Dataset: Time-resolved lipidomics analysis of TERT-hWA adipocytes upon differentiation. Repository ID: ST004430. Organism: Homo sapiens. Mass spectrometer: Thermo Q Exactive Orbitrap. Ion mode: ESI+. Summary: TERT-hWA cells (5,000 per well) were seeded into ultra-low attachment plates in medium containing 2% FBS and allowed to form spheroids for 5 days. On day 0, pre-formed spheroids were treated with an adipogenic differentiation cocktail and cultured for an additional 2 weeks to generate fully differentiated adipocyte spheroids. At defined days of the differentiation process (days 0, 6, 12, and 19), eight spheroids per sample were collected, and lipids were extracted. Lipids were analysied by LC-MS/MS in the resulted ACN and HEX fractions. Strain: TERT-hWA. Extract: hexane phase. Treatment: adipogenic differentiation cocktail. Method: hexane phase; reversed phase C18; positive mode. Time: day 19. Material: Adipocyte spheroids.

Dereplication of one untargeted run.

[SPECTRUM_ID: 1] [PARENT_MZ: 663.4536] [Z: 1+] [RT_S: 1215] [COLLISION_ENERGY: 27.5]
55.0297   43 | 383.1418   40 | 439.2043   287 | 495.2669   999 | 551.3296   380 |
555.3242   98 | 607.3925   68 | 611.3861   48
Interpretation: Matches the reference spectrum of Tris(2,4-di-tert-butylphenyl)phosphate. Formula C42H63O4P, ion [M+H]+, structure C(C)(C)(C)c1ccc(OP(=O)(Oc2ccc(C(C)(C)C)cc2C(C)(C)C)Oc2ccc(C(C)(C)C)cc2C(C)(C)C)c(C(C)(C)C)c1. Class: Organic acids and derivatives / Organic phosphoric acids and derivatives.
Annotated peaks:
- 607.3925 C38H56O4P+ (loss of C4H8)
- 551.3296 C34H48O4P+ (loss of C8H16)
- 495.2669 C30H40O4P+ (loss of C12H24)
- 439.2043 C26H32O4P+
- 383.1418 C22H24O4P+

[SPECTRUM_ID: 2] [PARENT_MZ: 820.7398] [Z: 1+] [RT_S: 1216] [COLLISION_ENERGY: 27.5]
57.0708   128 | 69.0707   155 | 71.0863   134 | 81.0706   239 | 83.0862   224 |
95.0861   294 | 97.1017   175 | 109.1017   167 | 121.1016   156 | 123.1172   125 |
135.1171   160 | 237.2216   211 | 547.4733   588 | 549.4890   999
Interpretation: Lipid: TG 48:2 (C51H94O6, [M+NH4]+).
Annotated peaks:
- 549.4890 C35H65O4+
- 547.4733 C35H63O4+
- 237.2216 C16H29O+
- 135.1171 C10H15+
- 123.1172 C9H15+
- 121.1016 C9H13+
- 109.1017 C8H13+
- 97.1017 C7H13+
- 95.0861 C7H11+
- 83.0862 C6H11+
- 81.0706 C6H9+
- 71.0863 C5H11+
- 69.0707 C5H9+
- 57.0708 C4H9+

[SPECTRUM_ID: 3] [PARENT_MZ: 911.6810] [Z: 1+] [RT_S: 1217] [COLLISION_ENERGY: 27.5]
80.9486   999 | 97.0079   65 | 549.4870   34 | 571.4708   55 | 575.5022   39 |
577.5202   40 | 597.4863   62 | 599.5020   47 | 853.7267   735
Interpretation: No confident match or formula.

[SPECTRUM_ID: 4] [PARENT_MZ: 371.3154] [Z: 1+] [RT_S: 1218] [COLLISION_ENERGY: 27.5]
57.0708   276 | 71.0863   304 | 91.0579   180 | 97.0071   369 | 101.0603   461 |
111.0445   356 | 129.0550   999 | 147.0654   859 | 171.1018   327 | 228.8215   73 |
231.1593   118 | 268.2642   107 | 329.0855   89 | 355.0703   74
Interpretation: Level 3: C22H42O4 | [M+H]+ | Di(2-ethylhexyl) adipate or isomer | CCCCC(CC)COC(=O)CCCCC(=O)OCC(CC)CCCC.
Annotated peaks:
- 147.0654 C6H11O4+
- 129.0550 C6H9O3+
- 111.0445 C6H7O2+
- 101.0603 C5H9O2+
- 71.0863 C5H11+
- 57.0708 C4H9+

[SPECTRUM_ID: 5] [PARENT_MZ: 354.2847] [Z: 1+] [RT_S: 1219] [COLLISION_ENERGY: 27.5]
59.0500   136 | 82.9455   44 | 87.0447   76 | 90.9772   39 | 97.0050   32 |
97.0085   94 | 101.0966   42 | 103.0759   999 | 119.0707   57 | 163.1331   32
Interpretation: Ion C17H40NO6+, likely [M+NH4]+ of C17H36O6; structure open. Likely class: Organooxygen compounds.
Annotated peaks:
- 119.0707 C5H11O3+
- 103.0759 C5H11O2+
- 101.0966 C6H13O+
- 87.0447 C4H7O2+
- 59.0500 C3H7O+
Possible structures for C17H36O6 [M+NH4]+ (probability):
- CCCCOCCOCCOCOCCOCCOCCCC, p=24%
- not listed, p=76%

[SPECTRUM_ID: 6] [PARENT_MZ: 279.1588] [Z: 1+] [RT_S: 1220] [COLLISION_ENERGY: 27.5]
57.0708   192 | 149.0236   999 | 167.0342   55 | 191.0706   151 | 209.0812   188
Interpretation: Ion C16H23O4+, likely [M+H]+ of C16H22O4; structure open. Likely class: Benzene and substituted derivatives.
Annotated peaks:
- 209.0812 C11H13O4+ (loss of C5H10)
- 191.0706 C11H11O3+ (loss of C5H12O)
- 167.0342 C8H7O4+ (loss of C8H16)
- 149.0236 C8H5O3+ (loss of C8H18O)
- 57.0708 C4H9+
Possible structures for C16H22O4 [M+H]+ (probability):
- 2-O-pentan-2-yl 1-O-propyl benzene-1,2-dicarboxylate, CCCOC(=O)c1ccccc1C(=O)OC(C)CCC, p=6%
- Dibutyl phthalate, CCCCOC(=O)c1ccccc1C(=O)OCCCC, p=4%
- Diisobutyl phthalate, CC(C)COC(=O)c1ccccc1C(=O)OCC(C)C, p=3%
- not listed, p=87%

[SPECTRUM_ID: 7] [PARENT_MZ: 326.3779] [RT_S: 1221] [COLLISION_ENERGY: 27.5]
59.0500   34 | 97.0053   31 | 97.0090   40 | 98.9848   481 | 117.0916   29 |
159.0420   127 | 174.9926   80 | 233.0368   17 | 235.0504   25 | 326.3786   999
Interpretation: Not annotated.

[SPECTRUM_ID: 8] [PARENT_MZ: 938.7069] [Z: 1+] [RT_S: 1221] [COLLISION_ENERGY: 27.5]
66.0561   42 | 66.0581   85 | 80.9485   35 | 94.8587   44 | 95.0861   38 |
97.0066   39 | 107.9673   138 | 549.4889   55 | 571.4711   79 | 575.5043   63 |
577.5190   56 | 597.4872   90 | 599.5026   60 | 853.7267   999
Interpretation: No confident match or formula.

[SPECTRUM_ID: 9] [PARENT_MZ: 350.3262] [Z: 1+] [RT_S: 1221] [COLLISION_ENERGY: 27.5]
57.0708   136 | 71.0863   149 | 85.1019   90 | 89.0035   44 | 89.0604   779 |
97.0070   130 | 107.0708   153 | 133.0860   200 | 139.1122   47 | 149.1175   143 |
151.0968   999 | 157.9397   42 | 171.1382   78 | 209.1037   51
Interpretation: Ion C19H44NO4+, likely [M+NH4]+ of C19H40O4; structure open. Likely class: Organooxygen compounds.
Annotated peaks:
- 171.1382 C10H19O2+ (loss of C9H25NO2)
- 151.0968 C6H15O4+ (loss of C13H29N)
- 149.1175 C7H17O3+
- 139.1122 C9H15O+
- 107.0708 C4H11O3+
- 85.1019 C6H13+
- 71.0863 C5H11+
- 57.0708 C4H9+
Possible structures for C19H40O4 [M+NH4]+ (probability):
- 2-[2-(2-tridecoxyethoxy)ethoxy]ethanol, CCCCCCCCCCCCCOCCOCCOCCO, p=50%
- 2-[2-(2-tridecan-2-yloxyethoxy)ethoxy]ethanol, CCCCCCCCCCCC(C)OCCOCCOCCO, p=7%
- 2-[2-[2-(11-methyldodecoxy)ethoxy]ethoxy]ethanol, CC(C)CCCCCCCCCCOCCOCCOCCO, p=3%
- not listed, p=40%

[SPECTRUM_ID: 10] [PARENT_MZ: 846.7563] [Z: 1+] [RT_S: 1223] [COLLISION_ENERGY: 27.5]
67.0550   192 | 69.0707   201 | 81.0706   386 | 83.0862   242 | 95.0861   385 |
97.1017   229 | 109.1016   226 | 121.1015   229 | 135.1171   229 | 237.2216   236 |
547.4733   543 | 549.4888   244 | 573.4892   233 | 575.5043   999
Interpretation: [M+NH4]+ of TG 50:3, C53H96O6 (rule-based lipid annotation). Only the total of carbons and double bonds is known.
Annotated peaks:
- 575.5043 C37H67O4+
- 573.4892 C37H65O4+
- 549.4888 C35H65O4+
- 547.4733 C35H63O4+
- 237.2216 C16H29O+
- 135.1171 C10H15+
- 121.1015 C9H13+
- 109.1016 C8H13+
- 97.1017 C7H13+
- 95.0861 C7H11+
- 83.0862 C6H11+
- 81.0706 C6H9+
- 69.0707 C5H9+
- 67.0550 C5H7+

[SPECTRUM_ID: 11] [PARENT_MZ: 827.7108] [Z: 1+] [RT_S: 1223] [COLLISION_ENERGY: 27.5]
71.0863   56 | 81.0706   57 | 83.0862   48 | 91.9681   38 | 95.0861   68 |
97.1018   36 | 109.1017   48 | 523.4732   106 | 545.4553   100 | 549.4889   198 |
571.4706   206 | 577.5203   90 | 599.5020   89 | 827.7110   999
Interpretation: Ion C51H96NaO6+, likely [M+Na]+ of C51H96O6; structure open. Likely class: Glycerolipids.
Annotated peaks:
- 827.7110 precursor
- 599.5020 C37H68NaO4+
- 571.4706 C35H64NaO4+
- 545.4553 C33H62NaO4+
- 109.1017 C8H13+
- 97.1018 C7H13+
- 95.0861 C7H11+
- 83.0862 C6H11+
- 81.0706 C6H9+
- 71.0863 C5H11+

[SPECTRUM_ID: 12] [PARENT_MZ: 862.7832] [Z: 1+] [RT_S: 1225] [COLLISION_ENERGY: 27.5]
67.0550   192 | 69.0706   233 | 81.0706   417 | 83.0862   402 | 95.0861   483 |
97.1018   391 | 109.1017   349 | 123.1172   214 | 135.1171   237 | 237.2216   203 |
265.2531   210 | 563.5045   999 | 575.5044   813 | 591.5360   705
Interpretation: Level 3: TG 51:2 | C54H100O6 | [M+NH4]+.
Annotated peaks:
- 591.5360 C38H71O4+
- 575.5044 C37H67O4+
- 563.5045 C36H67O4+
- 265.2531 C18H33O+
- 237.2216 C16H29O+
- 135.1171 C10H15+
- 123.1172 C9H15+
- 109.1017 C8H13+
- 97.1018 C7H13+
- 95.0861 C7H11+
- 83.0862 C6H11+
- 81.0706 C6H9+
- 69.0706 C5H9+
- 67.0550 C5H7+
